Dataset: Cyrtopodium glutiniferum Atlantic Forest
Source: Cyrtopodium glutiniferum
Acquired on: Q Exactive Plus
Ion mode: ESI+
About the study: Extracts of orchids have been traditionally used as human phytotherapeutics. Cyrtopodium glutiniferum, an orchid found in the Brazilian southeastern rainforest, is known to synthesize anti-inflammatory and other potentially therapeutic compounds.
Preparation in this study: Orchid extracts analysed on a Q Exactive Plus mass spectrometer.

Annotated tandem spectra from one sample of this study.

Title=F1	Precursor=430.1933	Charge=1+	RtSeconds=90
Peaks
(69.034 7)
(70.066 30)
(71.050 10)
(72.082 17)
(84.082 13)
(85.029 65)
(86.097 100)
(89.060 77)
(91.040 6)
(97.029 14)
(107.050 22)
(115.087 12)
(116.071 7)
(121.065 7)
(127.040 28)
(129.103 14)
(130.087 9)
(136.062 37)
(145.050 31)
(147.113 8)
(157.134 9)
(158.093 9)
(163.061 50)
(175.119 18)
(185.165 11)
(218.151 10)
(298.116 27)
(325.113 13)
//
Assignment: Composition C16H32NO12+; not identified further.
Peaks:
- 298.116 = C10H20NO9+ (loss of C6H12O3)
- 163.061 = C6H11O5+
- 145.050 = C6H9O4+
- 127.040 = C6H7O3+
- 121.065 = C8H9O+
- 107.050 = C7H7O+
- 97.029 = C5H5O2+
- 91.040 = C3H7O3+
- 89.060 = C4H9O2+
- 85.029 = C4H5O2+
- 71.050 = C4H7O+
- 69.034 = C4H5O+

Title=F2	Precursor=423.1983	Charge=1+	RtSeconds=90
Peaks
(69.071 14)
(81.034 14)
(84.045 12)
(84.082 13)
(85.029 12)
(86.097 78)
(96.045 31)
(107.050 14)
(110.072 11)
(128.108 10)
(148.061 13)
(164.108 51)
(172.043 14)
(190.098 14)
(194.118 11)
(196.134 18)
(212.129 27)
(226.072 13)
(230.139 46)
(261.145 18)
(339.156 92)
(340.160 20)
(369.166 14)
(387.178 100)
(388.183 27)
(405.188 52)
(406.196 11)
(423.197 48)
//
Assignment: Ion C17H31N2O10+, likely [M+H]+ of C17H30N2O10; structure open. Class: Carboxylic acids and derivatives.
Ranked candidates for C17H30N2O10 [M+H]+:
- 14% N-Fructosyl isoleucylglutamate, CCC(C)C(NCC1(O)OCC(O)C(O)C1O)C(=O)NC(CCC(=O)O)C(=O)O
- 10% CC(C)CC(NCC(=O)C(O)C(O)C(O)CO)C(=O)NC(CCC(=O)O)C(=O)O (in silico)
- 76% not listed
Peaks:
- 423.197 = C17H31N2O10+ precursor
- 406.196 = C17H30N2O9+•
- 405.188 = C17H29N2O9+ (loss of H2O)
- 387.178 = C17H27N2O8+ (loss of 2 H2O)
- 339.156 = C16H23N2O6+ (loss of CH8O4)
- 261.145 = C11H21N2O5+ (loss of C6H10O5)
- 230.139 = C11H20NO4+ (loss of C6H11NO6)
- 226.072 = C10H12NO5+ (loss of C7H19NO5)
- 212.129 = C11H18NO3+
- 196.134 = C11H18NO2+
- 194.118 = C11H16NO2+
- 164.108 = C10H14NO+
- 148.061 = C5H10NO4+
- 128.108 = C7H14NO+
- 107.050 = C7H7O+
- 96.045 = C5H6NO+
- 86.097 = C5H12N+
- 85.029 = C4H5O2+
- 84.082 = C5H10N+
- 84.045 = C4H6NO+
- 81.034 = C5H5O+
- 69.071 = C5H9+

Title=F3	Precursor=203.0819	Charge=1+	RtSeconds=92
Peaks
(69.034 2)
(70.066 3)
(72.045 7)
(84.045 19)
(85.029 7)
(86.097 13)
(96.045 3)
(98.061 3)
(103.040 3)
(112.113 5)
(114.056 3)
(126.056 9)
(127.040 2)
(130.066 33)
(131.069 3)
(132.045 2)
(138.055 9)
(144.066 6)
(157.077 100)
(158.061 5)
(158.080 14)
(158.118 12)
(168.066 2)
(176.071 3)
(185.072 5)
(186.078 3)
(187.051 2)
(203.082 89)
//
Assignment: Composition C11H11N2O2+; not identified further.
Peaks:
- 203.082 = C11H11N2O2+ precursor
- 185.072 = C11H9N2O+ (loss of H2O)
- 158.061 = C10H8NO+ (loss of CH3NO)
- 157.077 = C10H9N2+ (loss of CH2O2)
- 138.055 = C7H8NO2+ (loss of C4H3N)
- 130.066 = C9H8N+ (loss of C2H3NO2)
- 126.056 = C6H8NO2+ (loss of C5H3N)
- 85.029 = C4H5O2+ (loss of C7H6N2)
- 84.045 = C4H6NO+ (loss of C7H5NO)
- 72.045 = C3H6NO+ (loss of C8H5NO)

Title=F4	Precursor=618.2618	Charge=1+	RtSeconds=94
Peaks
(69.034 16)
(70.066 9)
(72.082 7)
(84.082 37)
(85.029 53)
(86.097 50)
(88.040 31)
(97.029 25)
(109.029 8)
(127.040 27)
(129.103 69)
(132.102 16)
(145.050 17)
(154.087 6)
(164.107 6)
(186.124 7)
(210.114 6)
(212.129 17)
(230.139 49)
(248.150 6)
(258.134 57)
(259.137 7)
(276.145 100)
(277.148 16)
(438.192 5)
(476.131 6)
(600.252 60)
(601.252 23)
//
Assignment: Ion C24H44NO17+, likely [M+H]+ of C24H43NO17; structure open.
Peaks:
- 600.252 = C24H42NO16+ (loss of H2O)
- 276.145 = C12H22NO6+
- 258.134 = C12H20NO5+
- 248.150 = C11H22NO5+
- 230.139 = C11H20NO4+
- 212.129 = C11H18NO3+
- 210.114 = C11H16NO3+
- 164.107 = C10H14NO+
- 154.087 = C8H12NO2+
- 145.050 = C6H9O4+
- 132.102 = C6H14NO2+
- 127.040 = C6H7O3+
- 109.029 = C6H5O2+
- 97.029 = C5H5O2+
- 88.040 = C3H6NO2+
- 86.097 = C5H12N+
- 85.029 = C4H5O2+
- 84.082 = C5H10N+
- 72.082 = C4H10N+
- 70.066 = C4H8N+
- 69.034 = C4H5O+

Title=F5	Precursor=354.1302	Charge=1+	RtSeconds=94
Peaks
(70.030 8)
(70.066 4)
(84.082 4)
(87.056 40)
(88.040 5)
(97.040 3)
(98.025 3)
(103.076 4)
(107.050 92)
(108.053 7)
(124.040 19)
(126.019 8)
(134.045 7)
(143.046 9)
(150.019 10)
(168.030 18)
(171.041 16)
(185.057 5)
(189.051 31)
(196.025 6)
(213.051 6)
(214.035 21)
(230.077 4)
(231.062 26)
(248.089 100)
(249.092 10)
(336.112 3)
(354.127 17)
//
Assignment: Ion C15H20N3O7+, likely [M+H]+ of C15H19N3O7; structure open.
Peaks:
- 354.127 = C15H20N3O7+ precursor
- 248.089 = C8H14N3O6+ (loss of C7H6O)
- 231.062 = C8H11N2O6+ (loss of C7H9NO)
- 230.077 = C8H12N3O5+ (loss of C7H8O2)
- 214.035 = C8H8NO6+ (loss of C7H12N2O)
- 213.051 = C8H9N2O5+ (loss of C7H11NO2)
- 196.025 = C8H6NO5+ (loss of C7H14N2O2)
- 189.051 = C6H9N2O5+ (loss of C9H11NO2)
- 185.057 = C7H9N2O4+ (loss of C8H11NO3)
- 171.041 = C6H7N2O4+ (loss of C9H13NO3)
- 168.030 = C7H6NO4+ (loss of C8H14N2O3)
- 150.019 = C7H4NO3+
- 143.046 = C5H7N2O3+
- 134.045 = C4H8NO4+
- 126.019 = C5H4NO3+
- 124.040 = C6H6NO2+
- 107.050 = C7H7O+
- 88.040 = C3H6NO2+
- 87.056 = C3H7N2O+
- 84.082 = C5H10N+
- 70.066 = C4H8N+
- 70.030 = C3H4NO+

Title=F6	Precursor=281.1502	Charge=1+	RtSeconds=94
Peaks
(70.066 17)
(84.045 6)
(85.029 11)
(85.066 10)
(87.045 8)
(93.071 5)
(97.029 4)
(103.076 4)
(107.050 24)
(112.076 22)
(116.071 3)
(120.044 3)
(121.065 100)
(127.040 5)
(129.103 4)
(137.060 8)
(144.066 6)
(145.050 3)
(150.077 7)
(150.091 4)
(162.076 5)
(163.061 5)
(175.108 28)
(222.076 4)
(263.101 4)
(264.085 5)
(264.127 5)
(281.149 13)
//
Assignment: Composition C14H21N2O4+; not identified further.
Peaks:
- 281.149 = C14H21N2O4+ precursor
- 175.108 = C7H15N2O3+ (loss of C7H6O)
- 150.091 = C9H12NO+ (loss of C5H9NO3)
- 150.077 = C5H12NO4+ (loss of C9H9N)
- 144.066 = C6H10NO3+ (loss of C8H11NO)
- 137.060 = C8H9O2+ (loss of C6H12N2O2)
- 127.040 = C6H7O3+ (loss of C8H14N2O)
- 121.065 = C8H9O+ (loss of C6H12N2O3)
- 112.076 = C6H10NO+ (loss of C8H11NO3)
- 107.050 = C7H7O+ (loss of C7H14N2O3)
- 103.076 = C5H11O2+ (loss of C9H10N2O2)
- 93.071 = C7H9+ (loss of C7H12N2O4)
- 87.045 = C4H7O2+ (loss of C10H14N2O2)
- 85.066 = C5H9O+ (loss of C9H12N2O3)
- 85.029 = C4H5O2+ (loss of C10H16N2O2)
- 84.045 = C4H6NO+ (loss of C10H15NO3)
- 70.066 = C4H8N+

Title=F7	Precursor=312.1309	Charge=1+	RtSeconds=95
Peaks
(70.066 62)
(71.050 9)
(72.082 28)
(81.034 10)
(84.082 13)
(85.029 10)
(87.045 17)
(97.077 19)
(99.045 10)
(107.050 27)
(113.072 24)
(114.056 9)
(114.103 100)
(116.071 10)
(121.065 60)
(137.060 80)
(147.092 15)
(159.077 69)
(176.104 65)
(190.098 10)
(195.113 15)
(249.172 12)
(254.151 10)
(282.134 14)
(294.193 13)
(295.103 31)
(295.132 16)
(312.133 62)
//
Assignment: Best formula C12H17N5O5 as [M+H]+; not identified further.
Peaks:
- 312.133 = C12H18N5O5+ precursor
- 195.113 = C10H15N2O2+ (loss of C2H3N3O3)
- 190.098 = C10H12N3O+ (loss of C2H6N2O4)
- 176.104 = C6H14N3O3+ (loss of C6H4N2O2)
- 159.077 = C6H11N2O3+ (loss of C6H7N3O2)
- 147.092 = C9H11N2+ (loss of C3H7N3O5)
- 137.060 = C8H9O2+ (loss of C4H9N5O3)
- 121.065 = C8H9O+ (loss of C4H9N5O4)
- 116.071 = C5H10NO2+ (loss of C7H8N4O3)
- 114.103 = C5H12N3+ (loss of C7H6N2O5)
- 114.056 = C5H8NO2+ (loss of C7H10N4O3)
- 113.072 = C5H9N2O+ (loss of C7H9N3O4)
- 107.050 = C7H7O+
- 99.045 = C5H7O2+
- 97.077 = C5H9N2+
- 87.045 = C4H7O2+
- 85.029 = C4H5O2+
- 84.082 = C5H10N+
- 81.034 = C5H5O+
- 72.082 = C4H10N+
- 71.050 = C4H7O+
- 70.066 = C4H8N+

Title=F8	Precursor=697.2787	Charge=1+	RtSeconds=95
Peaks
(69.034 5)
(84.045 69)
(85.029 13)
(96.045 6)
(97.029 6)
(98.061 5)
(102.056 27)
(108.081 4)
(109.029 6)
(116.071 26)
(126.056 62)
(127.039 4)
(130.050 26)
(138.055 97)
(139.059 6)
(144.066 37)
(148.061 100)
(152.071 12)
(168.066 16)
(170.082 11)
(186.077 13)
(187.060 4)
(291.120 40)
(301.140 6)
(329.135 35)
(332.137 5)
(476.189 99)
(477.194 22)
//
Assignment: Ion C27H45N4O17+, likely [M+H]+ of C27H44N4O17; structure open.
Ranked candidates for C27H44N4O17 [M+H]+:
- 46% (NAG)(NAM)-Ae, CC(=O)NC1C(OC2C(CO)OC(O)C(NC(C)=O)C2OC(C)C(=O)NC(C)C(=O)NC(CCC(=O)O)C(=O)O)OC(CO)C(O)C1O
- 54% not listed
Peaks:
- 476.189 = C19H30N3O11+
- 332.137 = C14H22NO8+
- 301.140 = C13H21N2O6+
- 291.120 = C11H19N2O7+
- 186.077 = C8H12NO4+
- 170.082 = C8H12NO3+
- 168.066 = C8H10NO3+
- 152.071 = C8H10NO2+
- 148.061 = C5H10NO4+
- 144.066 = C6H10NO3+
- 138.055 = C7H8NO2+
- 130.050 = C5H8NO3+
- 127.039 = C6H7O3+
- 126.056 = C6H8NO2+
- 116.071 = C5H10NO2+
- 109.029 = C6H5O2+
- 108.081 = C7H10N+
- 102.056 = C4H8NO2+
- 98.061 = C5H8NO+
- 97.029 = C5H5O2+
- 96.045 = C5H6NO+
- 85.029 = C4H5O2+
- 84.045 = C4H6NO+
- 69.034 = C4H5O+
